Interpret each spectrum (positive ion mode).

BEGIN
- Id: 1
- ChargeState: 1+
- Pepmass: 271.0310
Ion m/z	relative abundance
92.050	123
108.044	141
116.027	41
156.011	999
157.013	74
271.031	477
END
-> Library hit: sulfamethizole; C9H10N4O2S2; [M+H]+; n1nc(NS(=O)(=O)c2ccc(N)cc2)sc1C. It comes off at 2.2 min.
Annotated peaks: m/z 92.050 C6H6N+ (piece *c1ccc(N)cc1); m/z 108.044 C6H6NO+; m/z 116.027 C3H6N3S+; m/z 156.011 C6H6NO2S+ (piece *S(=O)(=O)c1ccc(N)cc1); m/z 271.031 precursor

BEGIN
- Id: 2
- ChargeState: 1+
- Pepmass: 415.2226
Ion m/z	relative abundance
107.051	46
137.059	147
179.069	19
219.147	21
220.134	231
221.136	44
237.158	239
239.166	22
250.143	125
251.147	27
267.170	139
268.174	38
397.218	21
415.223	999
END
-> C23H31N2O5+; most likely C23H30N2O5 as [M+H]+. No structure assigned. Estimated probability 0.96. It comes off at 3.0 min.
Candidates for C23H30N2O5 [M+H]+, with the chance of each: COc1cc(CCC(=O)NCCCCNC(=O)CCc2ccc(O)cc2)ccc1O (in silico): 0.20; something else: 0.80
Annotated peaks: m/z 137.059 C8H9O2+; m/z 179.069 C10H11O3+; m/z 219.147 C13H19N2O+; m/z 220.134 C13H18NO2+; m/z 237.158 C13H21N2O2+; m/z 250.143 C14H20NO3+; m/z 267.170 C14H23N2O3+; m/z 415.223 precursor

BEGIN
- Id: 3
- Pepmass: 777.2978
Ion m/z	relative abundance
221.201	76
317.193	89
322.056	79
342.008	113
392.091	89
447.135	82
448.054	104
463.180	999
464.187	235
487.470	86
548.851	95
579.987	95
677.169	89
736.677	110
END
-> No annotation. It comes off at 3.5 min.

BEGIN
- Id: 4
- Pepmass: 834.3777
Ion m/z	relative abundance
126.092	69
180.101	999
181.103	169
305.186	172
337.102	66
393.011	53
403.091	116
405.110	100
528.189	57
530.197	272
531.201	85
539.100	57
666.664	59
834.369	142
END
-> Unassigned. It comes off at 3.7 min.

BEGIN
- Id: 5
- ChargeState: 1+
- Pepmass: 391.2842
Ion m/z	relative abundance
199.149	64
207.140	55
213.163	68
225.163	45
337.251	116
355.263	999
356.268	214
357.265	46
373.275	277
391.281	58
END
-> Composition C24H39O4+; not identified further. Likely class: Steroids and steroid derivatives. Estimated probability 1.00. It comes off at 3.9 min.
Annotated peaks: m/z 199.149 C15H19+; m/z 213.163 C16H21+; m/z 337.251 C24H33O+ loss of 3 H2O; m/z 355.263 C24H35O2+ loss of 2 H2O; m/z 373.275 C24H37O3+ loss of H2O; m/z 391.281 precursor

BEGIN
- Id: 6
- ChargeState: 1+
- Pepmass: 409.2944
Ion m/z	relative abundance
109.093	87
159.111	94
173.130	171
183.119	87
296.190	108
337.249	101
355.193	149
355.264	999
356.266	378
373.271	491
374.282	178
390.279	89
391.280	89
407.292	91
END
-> Composition C24H41O5+; not identified further. Likely class: Steroids and steroid derivatives. Estimated probability 0.99. It comes off at 4.4 min.
Candidates for C24H40O5 [M+H]+, with the chance of each: Muricholic acid, CC(CCC(=O)O)C1CCC2C3C(O)C(O)C4CC(O)CCC4(C)C3CCC12C: 0.10; cholic acid, CC(CCC(=O)O)C1CCC2C3C(O)CC4CC(O)CCC4(C)C3CC(O)C12C: 0.04; something else: 0.86
Annotated peaks: m/z 337.249 C24H33O+ loss of H8O4; m/z 355.264 C24H35O2+ loss of 3 H2O; m/z 373.271 C24H37O3+ loss of 2 H2O

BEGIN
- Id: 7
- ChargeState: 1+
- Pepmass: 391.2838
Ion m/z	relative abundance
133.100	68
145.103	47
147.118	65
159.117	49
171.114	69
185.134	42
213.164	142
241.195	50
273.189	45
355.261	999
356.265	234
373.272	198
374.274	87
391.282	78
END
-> [M+H-H2O]+ of cholic acid (C24H40O5); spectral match. C(=O)(O)CCC(C)C1CCC2C3C(O)CC4CC(O)CCC4(C)C3CC(O)C12C The spectrum does not separate it from CC(CCC(=O)O)C1CCC2(O)C3C(O)CC4CC(O)CCC4(C)C3CCC12C. Belongs to Lipids and lipid-like molecules / Steroids and steroid derivatives. It comes off at 4.5 min.
Annotated peaks: m/z 133.100 C10H13+; m/z 147.118 C11H15+; m/z 159.117 C12H15+; m/z 213.164 C16H21+; m/z 241.195 C18H25+; m/z 355.261 C24H35O2+ loss of 2 H2O; m/z 373.272 C24H37O3+ loss of H2O; m/z 391.282 precursor

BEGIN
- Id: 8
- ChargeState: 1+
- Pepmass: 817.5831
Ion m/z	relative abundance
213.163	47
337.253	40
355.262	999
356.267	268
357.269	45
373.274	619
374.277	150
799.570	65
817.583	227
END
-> Composition C48H81O10+; not identified further. Likely class: Steroids and steroid derivatives. Estimated probability 1.00. It comes off at 4.5 min.
Candidates for C24H40O5 [2M+H]+, with the chance of each: cholic acid, CC(CCC(=O)O)C1CCC2C3C(O)CC4CC(O)CCC4(C)C3CC(O)C12C: 0.30; something else: 0.70
Annotated peaks: m/z 213.163 C16H21+; m/z 337.253 C24H33O+; m/z 355.262 C24H35O2+; m/z 373.274 C24H37O3+; m/z 799.570 C48H79O9+ loss of H2O; m/z 817.583 precursor

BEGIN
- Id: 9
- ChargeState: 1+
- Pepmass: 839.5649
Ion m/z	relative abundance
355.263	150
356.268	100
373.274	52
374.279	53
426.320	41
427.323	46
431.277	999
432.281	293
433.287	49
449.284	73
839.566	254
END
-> Composition C48H80NaO10+; not identified further. Estimated probability 1.00. It comes off at 4.5 min.
Annotated peaks: m/z 427.323 C28H43O3+; m/z 839.566 precursor

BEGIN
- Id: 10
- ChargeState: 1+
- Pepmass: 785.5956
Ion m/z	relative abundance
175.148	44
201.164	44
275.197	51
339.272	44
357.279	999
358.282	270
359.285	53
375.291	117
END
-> Composition C48H81O8+; not identified further. Likely class: Steroids and steroid derivatives. Estimated probability 1.00. It comes off at 4.7 min.
Candidates for C24H40O4 [2M+H]+, with the chance of each: ChenoDeoxyCholic acid, CC(CCC(=O)O)C1CCC2C3C(O)CC4CC(O)CCC4(C)C3CCC12C: 0.30; Hyodeoxycholic acid, CC(CCC(=O)O)C1CCC2C3CC(O)C4CC(O)CCC4(C)C3CCC12C: 0.06; something else: 0.64
Annotated peaks: m/z 175.148 C13H19+; m/z 201.164 C15H21+; m/z 357.279 C24H37O2+; m/z 375.291 C24H39O3+

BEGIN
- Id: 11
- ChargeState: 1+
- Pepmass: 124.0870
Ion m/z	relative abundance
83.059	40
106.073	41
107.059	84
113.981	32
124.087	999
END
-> Composition C6H10N3+; not identified further. Estimated probability 1.00. It comes off at 5.0 min.
Annotated peaks: m/z 83.059 C4H7N2+ loss of C2H3N; m/z 107.059 C6H7N2+ loss of NH3; m/z 124.087 precursor

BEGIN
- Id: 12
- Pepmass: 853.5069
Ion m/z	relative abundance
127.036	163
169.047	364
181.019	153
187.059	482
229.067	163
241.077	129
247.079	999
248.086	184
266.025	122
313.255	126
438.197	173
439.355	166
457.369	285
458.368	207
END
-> Unassigned. It comes off at 5.1 min.

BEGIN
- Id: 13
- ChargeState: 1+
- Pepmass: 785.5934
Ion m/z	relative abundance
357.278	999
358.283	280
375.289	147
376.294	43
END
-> Composition C48H81O8+; not identified further. Likely class: Steroids and steroid derivatives. Estimated probability 1.00. It comes off at 5.2 min.
Candidates for C24H40O4 [2M+H]+, with the chance of each: ChenoDeoxyCholic acid, CC(CCC(=O)O)C1CCC2C3C(O)CC4CC(O)CCC4(C)C3CCC12C: 0.30; Hyodeoxycholic acid, CC(CCC(=O)O)C1CCC2C3CC(O)C4CC(O)CCC4(C)C3CCC12C: 0.06; something else: 0.64
Annotated peaks: m/z 357.278 C24H37O2+; m/z 375.289 C24H39O3+

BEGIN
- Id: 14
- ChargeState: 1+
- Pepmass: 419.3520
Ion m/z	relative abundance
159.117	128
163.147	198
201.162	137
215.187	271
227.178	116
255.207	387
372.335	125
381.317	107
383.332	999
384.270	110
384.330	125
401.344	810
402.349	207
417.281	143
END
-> Composition C27H47O3+; not identified further. Estimated probability 0.98. It comes off at 5.2 min.
Candidates for C27H46O3 [M+H]+, with the chance of each: 20,22-dihydroxycholesterol, CC(C)CCC(O)C(C)(O)C1CCC2C3CC=C4CC(O)CCC4(C)C3CCC21C: 0.25; CC(C)CCCC(C)C1CCC2C3C(C)CC(=O)C(C)(CCC(=O)O)C3CCC12C: 0.08; CC(CCCC(C)(C)O)C1CCC2C(=CC=C3CC(O)C(C)C(O)C3)CCCC21C: 0.04; something else: 0.63
Annotated peaks: m/z 159.117 C12H15+; m/z 163.147 C12H19+; m/z 201.162 C15H21+; m/z 227.178 C17H23+; m/z 383.332 C27H43O+ loss of 2 H2O; m/z 401.344 C27H45O2+ loss of H2O

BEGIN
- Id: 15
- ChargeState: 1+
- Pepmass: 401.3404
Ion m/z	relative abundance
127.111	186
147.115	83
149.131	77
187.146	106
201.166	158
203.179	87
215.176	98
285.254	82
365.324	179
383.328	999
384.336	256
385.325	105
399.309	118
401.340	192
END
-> Composition C27H45O2+; not identified further. Estimated probability 0.99. It comes off at 5.3 min.
Candidates for C27H44O2 [M+H]+, with the chance of each: alfacalcidol, C=C1C(=CC=C2CCCC3(C)C2CCC3C(C)CCCC(C)C)CC(O)CC1O: 0.34; cholesta-5,7-dien-3beta,25-diol, CC(CCCC(C)(C)O)C1CCC2C3=CC=C4CC(O)CCC4(C)C3CCC21C: 0.14; 3beta-hydroxy-5-cholesten-26-al, CC(C=O)CCCC(C)C1CCC2C3CC=C4CC(O)CCC4(C)C3CCC12C: 0.08; 25-epoxycholesterol, CC(CCC1OC1(C)C)C1CCC2C3CC=C4CC(O)CCC4(C)C3CCC12C: 0.07; something else: 0.37
Annotated peaks: m/z 127.111 C8H15O+; m/z 147.115 C11H15+; m/z 149.131 C11H17+; m/z 203.179 C15H23+; m/z 383.328 C27H43O+ loss of H2O; m/z 401.340 precursor

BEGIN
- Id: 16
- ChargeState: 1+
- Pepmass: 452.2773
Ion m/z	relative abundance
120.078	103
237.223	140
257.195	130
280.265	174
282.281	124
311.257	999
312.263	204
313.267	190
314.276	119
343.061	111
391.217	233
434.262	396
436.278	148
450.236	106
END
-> lysophosphatidylethanolamine; LPE 16:1; C21H42NO7P; [M+H]+. The chain is known only by its carbons and double bonds. It comes off at 5.5 min.
Annotated peaks: m/z 237.223 C16H29O+; m/z 280.265 C18H34NO+; m/z 282.281 C18H36NO+; m/z 311.257 C19H35O3+; m/z 434.262 C21H41NO6P+ loss of H2O

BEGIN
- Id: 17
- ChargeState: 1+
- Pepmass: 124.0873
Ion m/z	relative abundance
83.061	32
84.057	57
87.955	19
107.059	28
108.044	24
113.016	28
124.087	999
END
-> Composition C6H10N3+; not identified further. Estimated probability 0.99. It comes off at 5.6 min.
Annotated peaks: m/z 83.061 C4H7N2+ loss of C2H3N; m/z 84.057 C3H6N3+ loss of C3H4; m/z 107.059 C6H7N2+ loss of NH3; m/z 124.087 precursor

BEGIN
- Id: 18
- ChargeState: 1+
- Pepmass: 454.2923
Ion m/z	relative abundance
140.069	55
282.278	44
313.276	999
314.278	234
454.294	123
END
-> Level 3: LPE 16:0 | C21H44NO7P | [M+H]+. It comes off at 5.7 min.
Annotated peaks: m/z 140.069 C7H10NO2+; m/z 282.278 C18H36NO+; m/z 313.276 C19H37O3+; m/z 454.294 precursor

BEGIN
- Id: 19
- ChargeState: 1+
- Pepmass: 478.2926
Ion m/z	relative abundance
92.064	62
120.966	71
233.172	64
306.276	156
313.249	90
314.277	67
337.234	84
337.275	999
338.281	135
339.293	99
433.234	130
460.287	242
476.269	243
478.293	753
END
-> lysophosphatidylethanolamine; LPE 18:2; C23H44NO7P; [M+H]+. It comes off at 5.8 min.
Annotated peaks: m/z 306.276 C20H36NO+; m/z 313.249 C22H33O+; m/z 337.234 C20H33O4+; m/z 337.275 C21H37O3+; m/z 433.234 C21H38O7P+ loss of C2H7N; m/z 478.293 precursor

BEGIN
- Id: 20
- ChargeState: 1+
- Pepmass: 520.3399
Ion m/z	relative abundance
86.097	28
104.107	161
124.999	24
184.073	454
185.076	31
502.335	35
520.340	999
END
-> lysophosphatidylcholine; LPC 18:2; C26H50NO7P; [M+H]+. It comes off at 5.9 min.
Annotated peaks: m/z 86.097 C5H12N+; m/z 104.107 C5H14NO+; m/z 124.999 C2H6O4P+; m/z 184.073 C5H15NO4P+; m/z 520.340 precursor

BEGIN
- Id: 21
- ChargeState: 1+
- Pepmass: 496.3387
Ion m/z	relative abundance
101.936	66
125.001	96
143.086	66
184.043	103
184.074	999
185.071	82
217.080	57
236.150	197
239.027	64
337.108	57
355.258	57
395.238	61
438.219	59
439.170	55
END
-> Composition C24H51NO7P+; not identified further. Estimated probability 0.94. It comes off at 5.9 min.
Annotated peaks: m/z 125.001 C2H6O4P+; m/z 143.086 C11H11+; m/z 355.258 C17H40O5P+

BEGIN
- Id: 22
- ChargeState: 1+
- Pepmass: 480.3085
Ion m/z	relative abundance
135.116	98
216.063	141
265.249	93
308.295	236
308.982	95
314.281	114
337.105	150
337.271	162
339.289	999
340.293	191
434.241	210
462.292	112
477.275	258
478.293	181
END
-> Lipid: LPE 18:1 (C23H46NO7P, [M+H]+). It comes off at 6.1 min.
Annotated peaks: m/z 135.116 C10H15+; m/z 216.063 C5H15NO6P+; m/z 308.295 C20H38NO+; m/z 337.271 C21H37O3+; m/z 339.289 C21H39O3+

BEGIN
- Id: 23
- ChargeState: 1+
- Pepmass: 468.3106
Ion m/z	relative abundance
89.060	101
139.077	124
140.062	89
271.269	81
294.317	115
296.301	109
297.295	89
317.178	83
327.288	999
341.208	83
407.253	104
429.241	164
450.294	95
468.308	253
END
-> lysophosphatidylethanolamine; LPE 17:0; C22H46NO7P; [M+H]+. Branching and the place of the chain on the backbone are not determined. It comes off at 6.3 min.
Annotated peaks: m/z 89.060 C4H9O2+; m/z 294.317 C20H40N+; m/z 327.288 C20H39O3+; m/z 341.208 C15H34O6P+; m/z 407.253 C20H40O6P+ loss of C2H7NO; m/z 450.294 C22H45NO6P+ loss of H2O; m/z 468.308 precursor

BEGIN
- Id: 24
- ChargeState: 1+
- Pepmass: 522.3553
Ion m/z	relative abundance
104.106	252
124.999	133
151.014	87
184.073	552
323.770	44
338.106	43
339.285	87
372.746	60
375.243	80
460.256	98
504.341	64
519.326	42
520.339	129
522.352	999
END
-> LPC 18:1, C26H52NO7P, [M+H]+; lysophosphatidylcholine by its class-specific fragments. It comes off at 6.3 min.
Annotated peaks: m/z 104.106 C5H14NO+; m/z 124.999 C2H6O4P+; m/z 151.014 C4H8O4P+; m/z 184.073 C5H15NO4P+; m/z 504.341 C26H51NO6P+ loss of H2O; m/z 522.352 precursor

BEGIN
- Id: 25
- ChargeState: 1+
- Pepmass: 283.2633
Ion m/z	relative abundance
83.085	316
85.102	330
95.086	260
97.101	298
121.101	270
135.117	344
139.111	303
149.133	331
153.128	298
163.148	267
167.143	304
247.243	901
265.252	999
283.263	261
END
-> Composition C18H35O2+; not identified further. May be an in-source fragment. Estimated probability 1.00. It comes off at 6.3 min.
Annotated peaks: m/z 83.085 C6H11+; m/z 85.102 C6H13+; m/z 95.086 C7H11+; m/z 97.101 C7H13+; m/z 121.101 C9H13+; m/z 135.117 C10H15+; m/z 139.111 C9H15O+; m/z 149.133 C11H17+; m/z 153.128 C10H17O+; m/z 167.143 C11H19O+; m/z 247.243 C18H31+ loss of 2 H2O; m/z 265.252 C18H33O+ loss of H2O; m/z 283.263 precursor

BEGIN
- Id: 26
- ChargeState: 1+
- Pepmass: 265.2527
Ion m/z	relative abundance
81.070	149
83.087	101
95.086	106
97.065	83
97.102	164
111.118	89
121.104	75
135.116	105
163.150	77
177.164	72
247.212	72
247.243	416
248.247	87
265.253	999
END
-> Composition C18H33O+; not identified further. May be an in-source fragment. Estimated probability 1.00. It comes off at 6.3 min.
Annotated peaks: m/z 81.070 C6H9+; m/z 95.086 C7H11+; m/z 97.065 C6H9O+; m/z 97.102 C7H13+; m/z 135.116 C10H15+; m/z 177.164 C13H21+ loss of C5H12O; m/z 247.243 C18H31+ loss of H2O; m/z 265.253 precursor

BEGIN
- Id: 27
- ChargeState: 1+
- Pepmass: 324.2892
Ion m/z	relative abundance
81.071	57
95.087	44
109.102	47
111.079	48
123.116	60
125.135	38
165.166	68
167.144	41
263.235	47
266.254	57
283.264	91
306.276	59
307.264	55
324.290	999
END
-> Composition C20H38NO2+; not identified further. Estimated probability 0.98. It comes off at 6.4 min.
Annotated peaks: m/z 81.071 C6H9+; m/z 95.087 C7H11+; m/z 109.102 C8H13+; m/z 123.116 C9H15+; m/z 167.144 C11H19O+; m/z 263.235 C18H31O+ loss of C2H7NO; m/z 283.264 C18H35O2+ loss of C2H3N; m/z 306.276 C20H36NO+ loss of H2O; m/z 307.264 C20H35O2+ loss of NH3; m/z 324.290 precursor

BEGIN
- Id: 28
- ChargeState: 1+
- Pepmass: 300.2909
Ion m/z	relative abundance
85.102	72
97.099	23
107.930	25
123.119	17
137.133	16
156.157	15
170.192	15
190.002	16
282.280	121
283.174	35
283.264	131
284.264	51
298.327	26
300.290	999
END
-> C18H38NO2+; most likely C18H37NO2 as [M+H]+. No structure assigned. Estimated probability 0.92. It comes off at 6.6 min.
Annotated peaks: m/z 85.102 C6H13+; m/z 137.133 C10H17+; m/z 282.280 C18H36NO+ loss of H2O; m/z 283.264 C18H35O2+ loss of NH3; m/z 300.290 precursor

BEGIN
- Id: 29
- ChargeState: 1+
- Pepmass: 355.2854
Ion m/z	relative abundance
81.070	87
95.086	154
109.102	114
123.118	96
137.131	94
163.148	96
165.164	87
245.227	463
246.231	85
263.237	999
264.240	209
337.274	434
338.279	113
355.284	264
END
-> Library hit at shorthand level: MG 18:2 | C21H38O4 | [M+H]+. Compound class: monoacylglycerol. It comes off at 6.7 min.
Annotated peaks: m/z 81.070 C6H9+; m/z 95.086 C7H11+; m/z 109.102 C8H13+; m/z 123.118 C9H15+; m/z 137.131 C10H17+; m/z 163.148 C12H19+; m/z 165.164 C12H21+; m/z 245.227 C18H29+; m/z 263.237 C18H31O+ loss of C3H8O3; m/z 337.274 C21H37O3+ loss of H2O; m/z 355.284 precursor

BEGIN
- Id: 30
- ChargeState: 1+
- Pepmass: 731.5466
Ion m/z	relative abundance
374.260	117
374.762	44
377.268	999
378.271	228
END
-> Composition C42H76NaO8+; not identified further. Estimated probability 0.99. It comes off at 6.7 min.

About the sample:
Organism: Homo sapiens
MS platform: impact
Sample: method: C18 reverse phase, ESI positive, Maxis Impact HD; material: feces; extract: ethanol-water (9:1); clinical group: healthy; time: day 18
Data set: Malawi Legume Study
